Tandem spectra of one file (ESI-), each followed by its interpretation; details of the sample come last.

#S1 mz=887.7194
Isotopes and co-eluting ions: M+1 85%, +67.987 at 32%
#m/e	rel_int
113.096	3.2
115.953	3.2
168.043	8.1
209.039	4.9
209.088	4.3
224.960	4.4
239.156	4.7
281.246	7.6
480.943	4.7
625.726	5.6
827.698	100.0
sphingomyelin; SM 44:1;O2; C49H99N2O6P; [M+HCOO]-. Elutes at 10.2 min. Collision energy 35.
Peaks:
- 168.043: C4H11NO4P-
- 281.246: C18H33O2-
- 827.698: C48H96N2O6P- (C2H4O2 lost)

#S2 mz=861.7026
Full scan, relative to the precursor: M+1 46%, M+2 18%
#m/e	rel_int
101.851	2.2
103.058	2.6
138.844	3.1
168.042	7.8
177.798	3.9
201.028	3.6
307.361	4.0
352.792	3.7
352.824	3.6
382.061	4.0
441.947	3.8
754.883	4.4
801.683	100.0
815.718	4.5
Level 3: SM 42:0;O2 | C47H97N2O6P | [M+HCOO]-. Sum composition; the individual chains are not resolved. Elutes at 9.9 min. Collision energy 35.
Peaks:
- 168.042: C4H11NO4P-
- 801.683: C46H94N2O6P- (C2H4O2 lost)

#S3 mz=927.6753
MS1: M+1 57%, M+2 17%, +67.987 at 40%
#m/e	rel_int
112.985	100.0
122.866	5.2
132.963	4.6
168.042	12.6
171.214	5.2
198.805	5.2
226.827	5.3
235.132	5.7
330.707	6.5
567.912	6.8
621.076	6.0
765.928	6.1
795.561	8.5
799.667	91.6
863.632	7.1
Composition C49H97N2NaO10P-; not identified further. This ion alone may not settle the call. Elutes at 9.7 min. Collision energy 35.
Peaks:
- 112.985: C2H2NaO4-

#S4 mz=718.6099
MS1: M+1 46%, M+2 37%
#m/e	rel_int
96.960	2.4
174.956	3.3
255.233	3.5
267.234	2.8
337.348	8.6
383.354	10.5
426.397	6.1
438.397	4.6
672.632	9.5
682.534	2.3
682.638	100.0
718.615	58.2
C42H85ClNO5-; most likely C42H85NO5 as [M+Cl]-. No structure assigned. Class: Sphingolipids. Elutes at 9.9 min. Collision energy 35.
Peaks:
- 337.348: C23H45O-
- 426.397: C26H52NO3-
- 682.638: C42H84NO5- (HCl lost)
- 718.615: C42H85ClNO5- (precursor)

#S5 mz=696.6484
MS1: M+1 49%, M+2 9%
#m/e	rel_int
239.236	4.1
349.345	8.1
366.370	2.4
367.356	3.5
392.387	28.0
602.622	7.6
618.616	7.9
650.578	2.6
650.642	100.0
Tentative: Cer 42:0;O2 (C42H85NO3, [M+HCOO]-). Compound class: ceramide. Elutes at 10.7 min. Collision energy 35.
Peaks:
- 239.236: C16H31O-
- 349.345: C24H45O-
- 366.370: C24H48NO-
- 367.356: C24H47O2-
- 392.387: C26H50NO-
- 618.616: C41H80NO2- (C2H6O3 lost)
- 650.642: C42H84NO3- (CH2O2 lost)

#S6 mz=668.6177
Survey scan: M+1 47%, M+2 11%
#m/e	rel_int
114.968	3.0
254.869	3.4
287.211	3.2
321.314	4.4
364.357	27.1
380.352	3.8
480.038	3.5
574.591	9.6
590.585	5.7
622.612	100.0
Composition C41H82NO5-; not identified further. Class: Sphingolipids. Elutes at 10.1 min. Collision energy 35.
Peaks:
- 321.314: C22H41O-
- 364.357: C24H46NO-
- 574.591: C39H76NO- (C2H6O4 lost)
- 590.585: C39H76NO2- (C2H6O3 lost)
- 622.612: C40H80NO3- (CH2O2 lost)

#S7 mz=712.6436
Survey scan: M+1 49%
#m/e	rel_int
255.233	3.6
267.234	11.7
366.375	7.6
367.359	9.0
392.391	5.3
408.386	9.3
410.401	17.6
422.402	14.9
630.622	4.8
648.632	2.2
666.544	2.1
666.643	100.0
C43H86NO6-; most likely C42H85NO4 as [M+HCOO]-. No structure assigned. Class: Sphingolipids. Elutes at 10.2 min. Collision energy 35.
Peaks:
- 267.234: C17H31O2-
- 366.375: C24H48NO-
- 367.359: C24H47O2-
- 392.391: C26H50NO-
- 408.386: C26H50NO2-
- 410.401: C26H52NO2-
- 422.402: C27H52NO2-
- 630.622: C42H80NO2- (CH6O4 lost)
- 666.643: C42H84NO4- (CH2O2 lost)

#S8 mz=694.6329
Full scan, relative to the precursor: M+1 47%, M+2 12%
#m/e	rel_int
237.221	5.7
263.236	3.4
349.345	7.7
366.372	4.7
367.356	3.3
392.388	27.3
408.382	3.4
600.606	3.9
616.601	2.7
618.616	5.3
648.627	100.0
Composition C43H84NO5-; not identified further. Class: Sphingolipids. Elutes at 10.4 min. Collision energy 35.
Peaks:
- 237.221: C16H29O-
- 349.345: C24H45O-
- 366.372: C24H48NO-
- 392.388: C26H50NO-
- 618.616: C41H80NO2- (C2H4O3 lost)
- 648.627: C42H82NO3- (CH2O2 lost)

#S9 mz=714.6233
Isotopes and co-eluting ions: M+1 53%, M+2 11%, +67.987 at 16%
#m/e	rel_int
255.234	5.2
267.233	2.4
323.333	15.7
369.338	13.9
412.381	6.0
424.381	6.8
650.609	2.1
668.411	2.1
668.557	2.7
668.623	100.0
C42H84NO7-; most likely C41H83NO5 as [M+HCOO]-. No structure assigned. Class: Sphingolipids. Elutes at 9.6 min. Collision energy 35.
Peaks:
- 255.234: C16H31O2-
- 323.333: C22H43O-
- 412.381: C25H50NO3-
- 424.381: C26H50NO3-
- 668.623: C41H82NO5- (CH2O2 lost)

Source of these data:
Sample origin: Homo sapiens
Instrument: Obitrap ID-X Tribrid
This injection: decomposition stage: Skeletonised; clinical group: deceased body donor; material: tibial bone; time: 790 days post-mortem; method: HILIC, negative ESI, metabolomics
Title: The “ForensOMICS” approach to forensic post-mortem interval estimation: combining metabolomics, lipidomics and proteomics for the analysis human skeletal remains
